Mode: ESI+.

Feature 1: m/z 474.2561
>25%: 229.1185 [C10H17N2O4+], 87.0554 [C3H7N2O+], 86.0966 [C5H12N+]. <25%: 411.2238, 361.1721, 344.1454 [C14H22N3O7+], 343.1617 [C14H23N4O6+], 298.1394 [C13H20N3O5+], 280.1288, 246.1449 [C10H20N3O4+], 244.0928, 230.0774 [C8H12N3O5+], 228.1343 [C10H18N3O3+], 212.0919 [C10H14NO4+], 211.1081, 201.1235 [C9H17N2O3+], 200.1395 [C9H18N3O2+], 187.1078 [C8H15N2O3+], 185.0559, 183.1130 [C9H15N2O2+], 166.0864 [C9H12NO2+], 141.1023 [C7H13N2O+], 132.1019 [C6H14NO2+], 88.0393 [C3H6NO2+], 70.0290.
-> Ion C20H36N5O8+, likely [M+H]+ of C20H35N5O8; structure open. Estimated probability 0.95. Eluted at 2.3 min.

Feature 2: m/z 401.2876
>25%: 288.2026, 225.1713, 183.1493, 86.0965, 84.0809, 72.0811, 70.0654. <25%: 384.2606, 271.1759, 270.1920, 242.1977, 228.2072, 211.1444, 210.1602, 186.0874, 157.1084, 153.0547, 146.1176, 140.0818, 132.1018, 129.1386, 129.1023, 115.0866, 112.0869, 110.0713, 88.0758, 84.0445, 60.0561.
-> Not annotated. Eluted at 2.3 min.

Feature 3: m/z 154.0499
>25%: 154.0501 [precursor], 136.0393 [C7H6NO2+]. <25%: 140.9822, 137.0430, 131.9747, 123.9885, 113.9637, 111.0441, 108.0444 [C6H6NO+], 90.9477, 80.0496 [C5H6N+], 72.9374, 59.0735.
-> Ion C7H8NO3+, likely [M+H]+ of C7H7NO3; structure open. Estimated probability 0.92. Eluted at 2.3 min.
Possible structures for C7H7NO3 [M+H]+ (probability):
  21% 5-Aminosalicylic acid, Nc1ccc(O)c(C(=O)O)c1
  6% Iso-maleimycin, O=C1NC(=O)C2=C1CC(O)C2
  6% 2-Amino-5-hydroxybenzoic acid, Nc1ccc(O)cc1C(=O)O
  6% 3-Hydroxyanthranilic acid, Nc1c(O)cccc1C(=O)O
  61% not listed

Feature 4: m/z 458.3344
>25%: 129.1022 [C6H13N2O+]. <25%: 458.3358 [precursor], 341.2546 [C17H33N4O3+], 323.2440, 316.1864, 270.1810 [C13H24N3O3+], 231.1704 [C11H23N2O3+], 228.1707 [C11H22N3O2+], 183.1492 [C10H19N2O+], 130.1058, 86.0965 [C5H12N+], 84.0808 [C5H10N+], 72.0810 [C4H10N+], 70.0654 [C4H8N+].
-> Ion C22H44N5O5+, likely [M+H]+ of C22H43N5O5; structure open. Estimated probability 0.94. Eluted at 2.3 min.
Possible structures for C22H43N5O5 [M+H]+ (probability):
  6% CC(C)CC(NC(=O)C(NC(=O)C(NC(=O)C(N)CCCCN)C(C)C)C(C)C)C(=O)O (in silico)
  5% CCC(C)C(NC(=O)C(NC(=O)C(NC(=O)C(N)CCCCN)C(C)C)C(C)C)C(=O)O (in silico)
  89% not listed

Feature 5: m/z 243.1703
>25%: 130.0862 [C6H12NO2+], 86.0965 [C5H12N+]. <25%: 243.1700 [precursor], 131.0896, 70.0654 [C4H8N+].
-> Ion C12H23N2O3+, likely [M+H]+ of C12H22N2O3; structure open. Class: Carboxylic acids and derivatives. Estimated probability 0.98. Eluted at 2.3 min.

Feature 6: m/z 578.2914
>25%: 578.2910 [precursor], 561.2651 [C24H38N6NaO8+], 489.2794 [C22H38N6NaO5+], 70.0654 [C4H8N+]. <25%: 562.2662, 490.2806, 464.2473, 463.2614, 367.1961, 349.1852, 321.1898, 235.1165 [C9H16N4NaO2+], 215.1407 [C13H20NaO+], 213.1236 [C10H17N2O3+], 208.1057 [C8H15N3NaO2+], 202.1260, 201.1229 [C9H17N2O3+], 169.0971 [C8H13N2O2+], 143.1177 [C7H15N2O+], 129.1023 [C6H13N2O+], 120.0807 [C8H10N+], 116.0707 [C5H10NO2+], 110.0711 [C5H8N3+], 102.0547 [C4H8NO2+], 86.0965 [C5H12N+], 84.0812 [C5H10N+], 84.0444 [C4H6NO+], 72.0810 [C4H10N+].
-> Ion formula C24H41N7NaO8+; adduct and structure open. Class: Polypeptides. This ion alone may not settle the call. Estimated probability 0.90. Eluted at 2.3 min.

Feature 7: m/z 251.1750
>25%: 138.0914 [C8H12NO+], 121.0648 [C8H9O+], 86.0965 [C5H12N+]. <25%: 251.1753 [precursor].
-> Ion C14H23N2O2+, likely [M+H]+ of C14H22N2O2; structure open. Class: Carboxylic acids and derivatives. Estimated probability 1.00. Eluted at 2.4 min.

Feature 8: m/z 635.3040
>25%: 201.0870 [C8H13N2O4+], 187.1077 [C8H15N2O3+], 120.0808 [C8H10N+], 70.0654 [C4H8N+]. <25%: 449.2032 [C21H29N4O7+], 431.1903, 348.1554 [C17H22N3O5+], 288.1550 [C12H22N3O5+], 259.1085, 249.1234 [C13H17N2O3+], 231.1131 [C13H15N2O2+], 221.1288 [C12H17N2O2+], 199.1076, 188.1113, 176.1069, 173.0921 [C7H13N2O3+], 155.0814 [C7H11N2O2+], 102.0550 [C4H8NO2+], 86.0964 [C5H12N+].
-> Ion C29H43N6O10+, likely [M+H]+ of C29H42N6O10; structure open. Class: Polypeptides. Estimated probability 0.99. Eluted at 2.4 min.
Possible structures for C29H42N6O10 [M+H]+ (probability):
  14% CC(N)C(=O)NC(CCC(=O)O)C(=O)NC(Cc1ccccc1)C(=O)NC(C(=O)N1CCCC1C(=O)NC(C)C(=O)O)C(C)O (in silico)
  86% not listed

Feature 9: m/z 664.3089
>25%: 253.1293 [C11H17N4O3+], 237.1233 [C12H17N2O3+], 235.1189 [C11H15N4O2+], 156.0768 [C6H10N3O2+], 110.0712 [C5H8N3+]. <25%: 400.1982, 265.1180 [C13H17N2O4+], 254.1323, 236.1223, 207.1240, 192.1017, 166.0612 [C7H8N3O2+], 136.0756 [C8H10NO+], 120.0807 [C8H10N+], 116.0706 [C5H10NO2+], 101.0709 [C4H9N2O+], 70.0654 [C4H8N+].
-> Ion C33H42N7O8+, likely [M+H]+ of C33H41N7O8; structure open. Class: Polypeptides. Estimated probability 0.98. Eluted at 2.4 min.
Possible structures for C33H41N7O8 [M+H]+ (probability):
  21% CC(O)C(N)C(=O)NC(Cc1ccc(O)cc1)C(=O)NC(Cc1ccccc1)C(=O)N1CCCC1C(=O)NC(Cc1cnc[nH]1)C(=O)O (in silico)
  79% not listed

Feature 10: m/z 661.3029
>25%: 245.1131 [C10H17N2O5+], 201.1233 [C9H17N2O3+], 70.0654 [C4H8N+]. <25%: 399.1871, 346.1617, 298.1390 [C13H20N3O5+], 246.1163, 229.1185 [C10H17N2O4+], 171.0764 [C7H11N2O3+], 148.0603, 86.0965 [C5H12N+].
-> Ion C27H45N6O13+, likely [M+H]+ of C27H44N6O13; structure open. Class: Polypeptides. Estimated probability 0.99. Eluted at 2.4 min.
Possible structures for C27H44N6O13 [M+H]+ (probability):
  12% CC(C)CC(NC(=O)C(N)CC(=O)O)C(=O)NC(CO)C(=O)NC(C(=O)N1CCCC1C(=O)NC(CCC(=O)O)C(=O)O)C(C)O (in silico)
  88% not listed

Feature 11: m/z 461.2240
>25%: 247.1286 [C10H19N2O5+], 201.1233 [C9H17N2O3+], 187.1077 [C8H15N2O3+]. <25%: 330.1292 [C13H20N3O7+], 229.1182 [C10H17N2O4+], 215.1028 [C9H15N2O4+], 212.0917 [C10H14NO4+], 188.1112, 169.0972 [C8H13N2O2+], 166.0863 [C9H12NO2+], 159.1128 [C7H15N2O2+], 142.0863 [C7H12NO2+], 141.1021 [C7H13N2O+], 132.1018 [C6H14NO2+], 127.0865 [C6H11N2O+], 88.0393 [C3H6NO2+], 86.0965 [C5H12N+], 72.0810 [C4H10N+].
-> Ion C19H33N4O9+, likely [M+H]+ of C19H32N4O9; structure open. Class: Polypeptides. Estimated probability 0.99. Eluted at 2.4 min.

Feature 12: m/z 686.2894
>25%: 686.2896 [precursor], 549.2307, 505.2054, 408.1539, 261.0848 [C11H14N2NaO4+], 70.0654 [C4H8N+]. <25%: 550.2325, 452.1804, 409.1575, 406.1718 [C18H24N5O6+], 362.1477 [C19H21N3NaO3+], 305.1092 [C10H17N4O7+], 285.1198, 275.1112, 259.1050 [C12H16N2NaO3+], 243.0750, 215.1396, 215.0791 [C10H12N2NaO2+], 214.0470, 188.0679, 178.0584 [C6H9N3NaO2+], 138.0529, 129.1024 [C6H13N2O+], 110.0712 [C5H8N3+], 96.0421 [C3H7NNaO+], 86.0966 [C5H12N+], 84.0809 [C5H10N+], 72.0812 [C4H10N+].
-> Ion C33H41N7NaO8+, likely [M+Na]+ of C33H41N7O8; structure open. Class: Polypeptides. This ion alone may not settle the call. Estimated probability 0.92. Eluted at 2.4 min.

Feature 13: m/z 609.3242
>25%: 226.1186 [C10H16N3O3+], 173.1284 [C8H17N2O2+], 129.1021 [C6H13N2O+], 84.0808 [C5H10N+]. <25%: 609.3247 [precursor], 409.2083 [C19H29N4O6+], 316.1499, 294.1805 [C15H24N3O3+], 244.1290 [C10H18N3O4+], 209.0920 [C10H13N2O3+], 201.1232 [C9H17N2O3+], 198.1235, 184.1080 [C8H14N3O2+], 147.1127, 130.1058, 87.0553 [C3H7N2O+], 86.0965 [C5H12N+], 60.0448.
-> Ion C28H45N6O9+, likely [M+H]+ of C28H44N6O9; structure open. Estimated probability 0.98. Eluted at 2.4 min.

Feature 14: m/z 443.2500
>25%: 229.1547 [C11H21N2O3+], 70.0654 [C4H8N+]. <25%: 230.1581, 215.1029, 187.1077, 185.0917, 169.1336 [C9H17N2O+], 169.0972 [C8H13N2O2+], 132.1019 [C6H14NO2+], 129.1021 [C6H13N2O+], 110.0712, 86.0965 [C5H12N+], 84.0808 [C5H10N+], 72.0810 [C4H10N+].
-> Ion C20H35N4O7+, likely [M+H]+ of C20H34N4O7; structure open. Estimated probability 0.97. Eluted at 2.4 min.
Possible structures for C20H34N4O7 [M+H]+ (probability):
  7% CC(C)CC(NC(=O)C1CCCN1C(=O)C(NC(=O)C(N)CC(=O)O)C(C)C)C(=O)O (in silico)
  4% CCC(C)C(NC(=O)C1CCCN1C(=O)C(NC(=O)C(N)CC(=O)O)C(C)C)C(=O)O (in silico)
  89% not listed

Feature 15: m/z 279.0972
>25%: 279.0970 [precursor], 261.0868 [C13H13N2O4+], 243.0764 [C13H11N2O3+], 86.0965. <25%: 262.0909, 262.0698, 244.0593, 232.0968, 226.0499, 218.0809 [C12H12NO3+], 216.0658, 200.0704, 198.0545 [C12H8NO2+], 129.1020, 120.0808 [C8H10N+], 84.0809 [C5H10N+], 72.0811 [C4H10N+], 70.0654 [C4H8N+], 69.0702.
-> Ion formula C13H15N2O5+; adduct and structure open. Estimated probability 0.99. Eluted at 2.4 min.

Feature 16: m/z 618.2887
>25%: 285.1340, 257.1394, 110.0712 [C5H8N3+]. <25%: 618.2886 [precursor], 513.2460, 400.1616, 382.1510, 263.1021, 245.0764 [C9H13N2O6+], 212.1182 [C13H14N3+], 138.0661 [C6H8N3O+], 120.0807 [C8H10N+], 86.0965 [C5H12N+], 83.0605 [C4H7N2+].
-> Ion C28H40N7O9+, likely [M+H]+ of C28H39N7O9; structure open. Class: Polypeptides. Estimated probability 0.99. Eluted at 2.5 min.

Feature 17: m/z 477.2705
>25%: 279.1335 [C14H19N2O4+], 199.1441 [C10H19N2O2+], 171.1492 [C9H19N2O+], 136.0757 [C8H10NO+], 116.0706 [C5H10NO2+], 72.0810 [C4H10N+]. <25%: 362.2079 [C19H28N3O4+], 317.1855 [C18H25N2O3+], 280.1367, 262.1072 [C14H16NO4+], 137.0792, 86.0965 [C5H12N+], 70.0654 [C4H8N+].
-> Ion C24H37N4O6+, likely [M+H]+ of C24H36N4O6; structure open. Class: Polypeptides. Estimated probability 0.99. Eluted at 2.5 min.
Possible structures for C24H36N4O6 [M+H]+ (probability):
  19% CC(C)C(N)C(=O)NC(C(=O)NC(Cc1ccc(O)cc1)C(=O)N1CCCC1C(=O)O)C(C)C (in silico)
  81% not listed

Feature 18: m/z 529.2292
>25%: 267.1489 [C17H19N2O+], 217.0821 [C8H13N2O5+], 120.0808 [C8H10N+]. <25%: 295.1437 [C18H19N2O2+], 277.1179 [C14H17N2O4+], 268.1525, 249.1228, 235.0926 [C8H15N2O6+], 199.0711 [C8H11N2O4+], 129.1022, 121.0843, 106.0499 [C3H8NO3+], 102.0550, 86.0965 [C5H12N+], 84.0446, 72.0810 [C4H10N+], 70.0654 [C4H8N+].
-> Ion C26H33N4O8+, likely [M+H]+ of C26H32N4O8; structure open. Class: Polypeptides. Estimated probability 0.96. Eluted at 2.5 min.
Possible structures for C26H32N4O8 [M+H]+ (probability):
  19% NC(Cc1ccccc1)C(=O)NC(Cc1ccccc1)C(=O)NC(CCC(=O)O)C(=O)NC(CO)C(=O)O (in silico)
  81% not listed

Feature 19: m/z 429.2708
>25%: 229.1546 [C11H21N2O3+], 70.0654 [C4H8N+]. <25%: 345.1445, 230.1578, 201.1232 [C9H17N2O3+], 183.1493, 173.1285 [C8H17N2O2+], 129.1021, 101.0710, 86.0965 [C5H12N+], 72.0810 [C4H10N+].
-> Ion C20H37N4O6+, likely [M+H]+ of C20H36N4O6; structure open. Estimated probability 0.99. Eluted at 2.5 min.
Possible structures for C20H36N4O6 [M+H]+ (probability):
  9% CCC(C)C(NC(=O)C1CCCN1C(=O)C(NC(=O)C(N)C(C)O)C(C)C)C(=O)O (in silico)
  3% CC(C)CC(NC(=O)C1CCCN1C(=O)C(NC(=O)C(N)C(C)O)C(C)C)C(=O)O (in silico)
  88% not listed

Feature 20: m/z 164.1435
>25%: 164.1435 [precursor]. <25%: 149.1200 [C10H15N+•], 147.0443, 141.9783, 140.9819, 139.9830, 137.1156, 136.1122 [C9H14N+], 135.1042 [C9H13N+•], 134.0965 [C9H12N+], 123.1049, 122.0963 [C8H12N+], 121.0883, 120.0808 [C8H10N+], 118.9631, 116.9660, 108.0809 [C7H10N+], 106.0650 [C7H8N+], 94.0652 [C6H8N+], 84.0808 [C5H10N+], 56.9653.
-> Ion C11H18N+, likely [M+H]+ of C11H17N; structure open. Estimated probability 0.97. Eluted at 2.6 min.

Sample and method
Organism or sample type: Homo sapiens
Mass spectrometer: Q Exactive
Preparation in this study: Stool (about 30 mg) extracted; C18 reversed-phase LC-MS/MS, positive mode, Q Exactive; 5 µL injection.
Material: feces
Method: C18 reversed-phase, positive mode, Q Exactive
Clinical group: inflammatory bowel disease
Dataset: SEED - Hyperbaric
Accession: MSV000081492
